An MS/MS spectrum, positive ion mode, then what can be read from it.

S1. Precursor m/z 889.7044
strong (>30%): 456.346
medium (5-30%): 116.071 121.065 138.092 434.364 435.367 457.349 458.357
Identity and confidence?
Composition C54H94N2NaO6+; not identified further. Another ion of the same compound would help confirm this. Estimated probability 0.91. Retention time: 561 s.

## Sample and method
Mass spectrometer: maXis
Study design: Crude synthetic mixtures of N-acyl amides, made with fatty acids of different chain lengths and unsaturation, were analysed by LC-MS/MS. The spectra serve as reference standards for reverse metabolomics searches of public datasets. There is no biological comparison.
Run type: standard
Method: LC-MS/MS positive mode, maXis Q-ToF
Material: synthetic N-acyl amide mixture from C22:2 fatty acid
Title: Synthetic mixtures of acyl amides
Accession: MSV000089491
